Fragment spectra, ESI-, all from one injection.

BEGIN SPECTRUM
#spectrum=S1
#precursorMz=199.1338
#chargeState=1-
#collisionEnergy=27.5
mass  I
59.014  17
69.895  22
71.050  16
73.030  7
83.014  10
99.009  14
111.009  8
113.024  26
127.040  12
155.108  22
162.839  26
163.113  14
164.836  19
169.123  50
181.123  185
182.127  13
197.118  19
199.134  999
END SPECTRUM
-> The ion is C11H19O3-. (p = 1.00).
Peak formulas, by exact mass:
199.134 C11H19O3- precursor
181.123 C11H17O2-
169.123 C10H17O2-
163.113 C11H15O-
155.108 C9H15O2-
127.040 C6H7O3-
113.024 C5H5O3-
99.009 C4H3O3-
83.014 C4H3O2-
71.050 C4H7O-
59.014 C2H3O2-

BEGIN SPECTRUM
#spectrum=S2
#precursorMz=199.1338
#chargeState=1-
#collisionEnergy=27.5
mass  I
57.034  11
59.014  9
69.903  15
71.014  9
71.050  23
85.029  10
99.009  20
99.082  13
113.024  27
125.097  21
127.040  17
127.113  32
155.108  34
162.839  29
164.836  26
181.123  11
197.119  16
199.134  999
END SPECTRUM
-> The ion is C11H19O3-. (p = 1.00).
Peak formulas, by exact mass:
199.134 C11H19O3- precursor
181.123 C11H17O2-
155.108 C9H15O2-
127.113 C8H15O-
127.040 C6H7O3-
125.097 C8H13O-
113.024 C5H5O3-
99.082 C6H11O-
99.009 C4H3O3-
85.029 C4H5O2-
71.050 C4H7O-
71.014 C3H3O2-
59.014 C2H3O2-
57.034 C3H5O-

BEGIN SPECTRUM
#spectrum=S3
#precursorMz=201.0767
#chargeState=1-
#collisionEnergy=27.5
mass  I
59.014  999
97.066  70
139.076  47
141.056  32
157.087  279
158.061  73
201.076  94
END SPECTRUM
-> Ion C9H13O5-, likely [M-H]- of C9H14O5; structure open. (p = 0.99).
Peak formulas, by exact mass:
201.076 C9H13O5- precursor
157.087 C8H13O3-
139.076 C8H11O2-
97.066 C6H9O-
59.014 C2H3O2-

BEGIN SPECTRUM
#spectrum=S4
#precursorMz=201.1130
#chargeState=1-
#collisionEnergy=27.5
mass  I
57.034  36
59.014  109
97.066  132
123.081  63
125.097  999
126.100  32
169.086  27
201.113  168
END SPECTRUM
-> The ion is C10H17O4-. (p = 1.00).
Peak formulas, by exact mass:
201.113 C10H17O4- precursor
125.097 C8H13O-
123.081 C8H11O-
97.066 C6H9O-
59.014 C2H3O2-

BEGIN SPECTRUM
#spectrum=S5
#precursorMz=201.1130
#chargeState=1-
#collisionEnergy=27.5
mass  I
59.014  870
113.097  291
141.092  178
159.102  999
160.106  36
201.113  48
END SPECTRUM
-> The ion is C10H17O4-. (p = 1.00).
Peak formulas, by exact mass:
201.113 C10H17O4- precursor
159.102 C8H15O3-
141.092 C8H13O2-
113.097 C7H13O-
59.014 C2H3O2-

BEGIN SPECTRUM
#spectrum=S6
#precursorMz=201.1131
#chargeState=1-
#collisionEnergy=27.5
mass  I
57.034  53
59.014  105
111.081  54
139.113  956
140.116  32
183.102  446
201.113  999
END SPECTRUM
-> [M-H]-, C10H18O4, O=C(O)CCCCCCCCC(=O)O, Sebacic acid [level 2] Lipid shorthand: FA 10:1;O2.
Peak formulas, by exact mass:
201.113 C10H17O4- precursor
183.102 C10H15O3-
139.113 C9H15O-
111.081 C7H11O-
57.034 C3H5O-

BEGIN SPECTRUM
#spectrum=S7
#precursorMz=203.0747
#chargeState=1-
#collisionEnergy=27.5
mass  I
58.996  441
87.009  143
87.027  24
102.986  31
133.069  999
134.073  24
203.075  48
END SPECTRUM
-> Best ion formula, uncertain: C9H15O3S-. (p = 0.68).
Peak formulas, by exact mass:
203.075 C9H15O3S- precursor
133.069 C6H13OS-
87.009 C3H3O3-
58.996 C2H3S-

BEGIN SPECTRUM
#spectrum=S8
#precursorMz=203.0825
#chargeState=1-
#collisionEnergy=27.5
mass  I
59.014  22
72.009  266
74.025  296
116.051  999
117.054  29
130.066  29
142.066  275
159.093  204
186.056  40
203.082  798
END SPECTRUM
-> Tryptophan, C11H12N2O2, [M-H]-, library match (level 2). SMILES NC(Cc1c[nH]c2ccccc12)C(=O)O.
Peak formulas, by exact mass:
203.082 C11H11N2O2- precursor
186.056 C11H8NO2-
159.093 C10H11N2-
142.066 C10H8N-
130.066 C9H8N- (piece *Cc1c[nH]c2ccccc12)
116.051 C8H6N- (piece *c1c[nH]c2ccccc12)
74.025 C2H4NO2- glycinate
72.009 C2H2NO2-

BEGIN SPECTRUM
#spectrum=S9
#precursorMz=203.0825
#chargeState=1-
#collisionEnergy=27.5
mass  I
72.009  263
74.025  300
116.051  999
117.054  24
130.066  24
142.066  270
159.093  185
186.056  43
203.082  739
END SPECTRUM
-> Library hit: Tryptophan; C11H12N2O2; [M-H]-; [nH]1cc(CC(N)C(=O)O)c2ccccc12.
Peak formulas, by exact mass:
203.082 C11H11N2O2- precursor
186.056 C11H8NO2-
159.093 C10H11N2-
142.066 C10H8N-
130.066 C9H8N- (piece *Cc1c[nH]c2ccccc12)
116.051 C8H6N- (piece *c1c[nH]c2ccccc12)
74.025 C2H4NO2- glycinate
72.009 C2H2NO2-

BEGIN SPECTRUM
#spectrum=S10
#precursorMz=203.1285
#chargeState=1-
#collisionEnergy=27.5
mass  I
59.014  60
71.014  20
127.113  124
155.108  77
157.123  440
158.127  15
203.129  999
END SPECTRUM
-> The ion is C10H19O4-. (p = 1.00).
Peak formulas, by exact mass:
203.129 C10H19O4- precursor
157.123 C9H17O2-
155.108 C9H15O2-
127.113 C8H15O-
71.014 C3H3O2-
59.014 C2H3O2-

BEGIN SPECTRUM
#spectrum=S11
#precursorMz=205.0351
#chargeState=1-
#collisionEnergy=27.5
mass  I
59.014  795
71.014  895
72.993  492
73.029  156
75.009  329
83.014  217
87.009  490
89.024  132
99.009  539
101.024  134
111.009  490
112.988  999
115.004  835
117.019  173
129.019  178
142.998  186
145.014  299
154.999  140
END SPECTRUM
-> The ion is C7H9O7-. (p = 1.00).
Peak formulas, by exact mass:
145.014 C5H5O5-
142.998 C5H3O5-
129.019 C5H5O4-
117.019 C4H5O4-
115.004 C4H3O4-
112.988 C4HO4-
111.009 C5H3O3-
101.024 C4H5O3-
99.009 C4H3O3-
89.024 C3H5O3-
87.009 C3H3O3-
83.014 C4H3O2-
75.009 C2H3O3-
73.029 C3H5O2-
72.993 C2HO3-
71.014 C3H3O2-
59.014 C2H3O2-

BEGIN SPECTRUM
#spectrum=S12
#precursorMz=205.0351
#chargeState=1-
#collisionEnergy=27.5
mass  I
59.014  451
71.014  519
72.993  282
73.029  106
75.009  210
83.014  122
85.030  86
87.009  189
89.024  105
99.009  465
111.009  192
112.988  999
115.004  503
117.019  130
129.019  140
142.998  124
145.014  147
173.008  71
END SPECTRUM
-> The ion is C7H9O7-. (p = 1.00).
Peak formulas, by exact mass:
145.014 C5H5O5-
142.998 C5H3O5-
129.019 C5H5O4-
117.019 C4H5O4-
115.004 C4H3O4-
112.988 C4HO4-
111.009 C5H3O3-
99.009 C4H3O3-
89.024 C3H5O3-
87.009 C3H3O3-
85.030 C4H5O2-
83.014 C4H3O2-
75.009 C2H3O3-
73.029 C3H5O2-
72.993 C2HO3-
71.014 C3H3O2-
59.014 C2H3O2-

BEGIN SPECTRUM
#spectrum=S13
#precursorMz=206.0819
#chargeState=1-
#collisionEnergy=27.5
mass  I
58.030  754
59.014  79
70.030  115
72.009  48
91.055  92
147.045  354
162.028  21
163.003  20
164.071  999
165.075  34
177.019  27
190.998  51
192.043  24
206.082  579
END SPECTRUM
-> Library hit: N-acetylphenylalanine; C11H13NO3; [M-H]-; CC(=O)NC(Cc1ccccc1)C(=O)O.
Peak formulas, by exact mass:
206.082 C11H12NO3- precursor
164.071 C9H10NO2-
147.045 C9H7O2- (piece *C(Cc1ccccc1)C(=O)O)
91.055 C7H7- (piece *Cc1ccccc1)
72.009 C2H2NO2-
70.030 C3H4NO-
58.030 C2H4NO-

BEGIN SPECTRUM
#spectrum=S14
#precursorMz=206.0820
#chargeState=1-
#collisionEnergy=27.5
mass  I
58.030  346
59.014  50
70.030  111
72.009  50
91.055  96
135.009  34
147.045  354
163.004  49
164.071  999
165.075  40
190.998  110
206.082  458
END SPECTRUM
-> C11H13NO3, seen as [M-H]-. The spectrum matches N-acetylphenylalanine, CC(=O)NC(Cc1ccccc1)C(=O)O (MSI level 2).
Peak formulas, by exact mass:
206.082 C11H12NO3- precursor
164.071 C9H10NO2-
147.045 C9H7O2- (piece *C(Cc1ccccc1)C(=O)O)
91.055 C7H7- (piece *Cc1ccccc1)
72.009 C2H2NO2-
70.030 C3H4NO-
58.030 C2H4NO-

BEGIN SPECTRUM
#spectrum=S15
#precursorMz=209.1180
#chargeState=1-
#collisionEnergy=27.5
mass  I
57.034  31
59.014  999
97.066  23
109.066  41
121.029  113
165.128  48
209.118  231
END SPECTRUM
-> Jasmonic acid, C12H18O3, [M-H]-, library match (level 2). SMILES CCC=CCC1C(=O)CCC1CC(=O)O.
Peak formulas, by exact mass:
209.118 C12H17O3- precursor
165.128 C11H17O-
109.066 C7H9O-
97.066 C6H9O-
59.014 C2H3O2- acetate or sugar cross-ring ion
57.034 C3H5O-

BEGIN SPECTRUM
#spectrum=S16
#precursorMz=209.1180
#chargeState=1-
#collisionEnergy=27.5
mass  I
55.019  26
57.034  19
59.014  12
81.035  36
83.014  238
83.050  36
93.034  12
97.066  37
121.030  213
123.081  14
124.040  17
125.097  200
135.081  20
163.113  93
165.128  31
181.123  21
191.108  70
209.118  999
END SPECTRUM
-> The ion is C12H17O3-. (p = 1.00).
Peak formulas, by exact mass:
209.118 C12H17O3- precursor
191.108 C12H15O2-
181.123 C11H17O2-
165.128 C11H17O-
163.113 C11H15O-
135.081 C9H11O-
125.097 C8H13O-
123.081 C8H11O-
121.030 C7H5O2-
97.066 C6H9O-
93.034 C6H5O-
83.050 C5H7O-
83.014 C4H3O2-
81.035 C5H5O-
59.014 C2H3O2-
57.034 C3H5O-
55.019 C3H3O-

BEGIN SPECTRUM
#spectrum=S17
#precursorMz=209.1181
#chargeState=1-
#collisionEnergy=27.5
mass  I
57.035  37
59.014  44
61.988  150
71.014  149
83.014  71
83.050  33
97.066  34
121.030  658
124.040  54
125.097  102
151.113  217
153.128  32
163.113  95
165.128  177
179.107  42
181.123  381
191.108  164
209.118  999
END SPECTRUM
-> The ion is C12H17O3-. (p = 1.00).
Peak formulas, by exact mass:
209.118 C12H17O3- precursor
191.108 C12H15O2-
181.123 C11H17O2-
179.107 C11H15O2-
165.128 C11H17O-
163.113 C11H15O-
153.128 C10H17O-
151.113 C10H15O-
125.097 C8H13O-
121.030 C7H5O2-
97.066 C6H9O-
83.050 C5H7O-
83.014 C4H3O2-
71.014 C3H3O2-
59.014 C2H3O2-
57.035 C3H5O-

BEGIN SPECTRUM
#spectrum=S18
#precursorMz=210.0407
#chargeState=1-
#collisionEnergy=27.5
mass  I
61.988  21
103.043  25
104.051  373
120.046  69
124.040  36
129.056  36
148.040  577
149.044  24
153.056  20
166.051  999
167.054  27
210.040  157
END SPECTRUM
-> Ion C9H8NO5-, likely [M-H]- of C9H9NO5; structure open. (p = 0.96).
Peak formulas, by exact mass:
210.040 C9H8NO5- precursor
166.051 C8H8NO3-
148.040 C8H6NO2-
120.046 C7H6NO-
104.051 C7H6N-
Ranked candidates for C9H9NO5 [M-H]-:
Betalamic acid, O=CC=C1C=C(C(=O)O)NC(C(=O)O)C1: 0.07
O=C(O)C(=O)C=CC1=CNC(C(=O)O)C1: 0.06
O=CC(C(=O)O)=C1C=CNC(C(=O)O)C1: 0.05
not listed: 0.82

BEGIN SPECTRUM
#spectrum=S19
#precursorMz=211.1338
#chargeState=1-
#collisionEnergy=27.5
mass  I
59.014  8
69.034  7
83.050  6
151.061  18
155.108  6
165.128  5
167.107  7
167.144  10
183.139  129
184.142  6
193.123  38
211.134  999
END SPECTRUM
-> The ion is C12H19O3-. (p = 1.00).
Peak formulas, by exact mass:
211.134 C12H19O3- precursor
193.123 C12H17O2-
183.139 C11H19O2-
167.144 C11H19O-
155.108 C9H15O2-
83.050 C5H7O-
69.034 C4H5O-
59.014 C2H3O2-

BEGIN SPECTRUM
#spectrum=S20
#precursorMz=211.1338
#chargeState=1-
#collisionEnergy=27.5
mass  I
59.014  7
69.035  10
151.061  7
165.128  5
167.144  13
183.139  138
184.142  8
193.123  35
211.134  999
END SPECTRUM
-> The ion is C12H19O3-. Likely class: Fatty Acyls. (p = 1.00).
Peak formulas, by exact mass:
211.134 C12H19O3- precursor
193.123 C12H17O2-
183.139 C11H19O2-
167.144 C11H19O-
69.035 C4H5O-
59.014 C2H3O2-

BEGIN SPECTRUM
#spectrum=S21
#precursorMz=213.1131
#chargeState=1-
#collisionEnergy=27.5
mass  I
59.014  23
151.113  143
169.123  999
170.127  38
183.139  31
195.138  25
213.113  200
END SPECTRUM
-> Ion C11H17O4-, likely [M-H]- of C11H18O4; structure open. (p = 0.99).
Peak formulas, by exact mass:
213.113 C11H17O4- precursor
169.123 C10H17O2-
151.113 C10H15O-

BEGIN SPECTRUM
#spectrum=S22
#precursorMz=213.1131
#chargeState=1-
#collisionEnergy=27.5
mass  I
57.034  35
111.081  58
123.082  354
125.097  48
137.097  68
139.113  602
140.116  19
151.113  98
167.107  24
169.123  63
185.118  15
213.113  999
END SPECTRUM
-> Ion C11H17O4-, likely [M-H]- of C11H18O4; structure open. (p = 0.99).
Peak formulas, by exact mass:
213.113 C11H17O4- precursor
169.123 C10H17O2-
151.113 C10H15O-
139.113 C9H15O-
137.097 C9H13O-
125.097 C8H13O-
123.082 C8H11O-
111.081 C7H11O-
57.034 C3H5O-

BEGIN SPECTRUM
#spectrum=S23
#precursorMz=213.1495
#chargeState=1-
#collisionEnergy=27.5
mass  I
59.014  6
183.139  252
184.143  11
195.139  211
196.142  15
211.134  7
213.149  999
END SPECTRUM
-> The ion is C12H21O3-. (p = 1.00).
Peak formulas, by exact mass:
213.149 C12H21O3- precursor
195.139 C12H19O2-
183.139 C11H19O2-

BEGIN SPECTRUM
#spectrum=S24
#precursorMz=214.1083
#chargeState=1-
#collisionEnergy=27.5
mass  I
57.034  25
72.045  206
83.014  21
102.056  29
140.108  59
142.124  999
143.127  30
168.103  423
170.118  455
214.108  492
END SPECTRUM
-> The ion is C10H16NO4-. (p = 0.99).
Peak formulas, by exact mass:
214.108 C10H16NO4- precursor
170.118 C9H16NO2-
168.103 C9H14NO2-
142.124 C8H16NO-
140.108 C8H14NO-
72.045 C3H6NO-

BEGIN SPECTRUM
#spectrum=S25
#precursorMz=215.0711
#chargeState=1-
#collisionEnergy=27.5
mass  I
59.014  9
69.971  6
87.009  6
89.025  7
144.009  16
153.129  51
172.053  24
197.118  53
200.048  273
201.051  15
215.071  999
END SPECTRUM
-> Ion C13H11O3-, likely [M-H]- of C13H12O3; structure open. (p = 0.98).
Peak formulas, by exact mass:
215.071 C13H11O3- precursor
200.048 C12H8O3-•

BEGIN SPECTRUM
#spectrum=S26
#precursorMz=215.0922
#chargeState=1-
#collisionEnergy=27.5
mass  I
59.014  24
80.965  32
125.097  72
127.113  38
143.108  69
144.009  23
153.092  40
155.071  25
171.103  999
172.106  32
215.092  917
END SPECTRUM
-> Ion C10H15O5-, likely [M-H]- of C10H16O5; structure open. (p = 0.99).
Peak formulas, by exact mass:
215.092 C10H15O5- precursor
171.103 C9H15O3-
153.092 C9H13O2-
143.108 C8H15O2-
125.097 C8H13O-

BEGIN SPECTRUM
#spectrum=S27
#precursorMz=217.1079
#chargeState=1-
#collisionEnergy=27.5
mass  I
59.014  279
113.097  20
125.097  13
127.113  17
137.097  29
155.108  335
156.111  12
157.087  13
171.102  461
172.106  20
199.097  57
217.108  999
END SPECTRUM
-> The ion is C10H17O5-. (p = 1.00).
Peak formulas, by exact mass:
217.108 C10H17O5- precursor
199.097 C10H15O4-
171.102 C9H15O3-
155.108 C9H15O2-
137.097 C9H13O-
113.097 C7H13O-
59.014 C2H3O2-

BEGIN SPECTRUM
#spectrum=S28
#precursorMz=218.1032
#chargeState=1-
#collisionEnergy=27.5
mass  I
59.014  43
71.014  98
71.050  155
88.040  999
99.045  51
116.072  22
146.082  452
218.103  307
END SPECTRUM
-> C9H17NO5, seen as [M-H]-. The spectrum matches pantothenic acid, CC(C)(CO)C(O)C(=O)NCCC(=O)O (MSI level 2).
Peak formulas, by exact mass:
218.103 C9H16NO5- precursor
146.082 C6H12NO3- (piece *NC(=O)C(O)C(C)(C)CO)
116.072 C5H10NO2-
99.045 C5H7O2-
88.040 C3H6NO2-
71.050 C4H7O- (piece *C(C)(C)CO)
71.014 C3H3O2-
59.014 C2H3O2- acetate or sugar cross-ring ion

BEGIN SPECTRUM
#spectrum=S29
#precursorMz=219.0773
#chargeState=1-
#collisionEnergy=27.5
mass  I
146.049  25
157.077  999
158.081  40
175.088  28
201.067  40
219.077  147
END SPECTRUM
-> Ion C11H11N2O3-, likely [M-H]- of C11H12N2O3; structure open. (p = 0.99).
Peak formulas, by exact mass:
219.077 C11H11N2O3- precursor
201.067 C11H9N2O2-
157.077 C10H9N2-
Ranked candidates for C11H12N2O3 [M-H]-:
O=C(O)C1CC2(O)c3ccccc3NC2N1: 0.30
Oxindolylalanine, NC(CC1C(=O)Nc2ccccc21)C(=O)O: 0.20
O=C(O)C1CC2c3ccccc3NOC2N1: 0.06
not listed: 0.44

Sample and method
Source given for the study: Calystegia hederacea
MS platform: Q Exactive
Data set: Reference metabolome of Calystegia hederacea, several tissues, redundant spectra removed
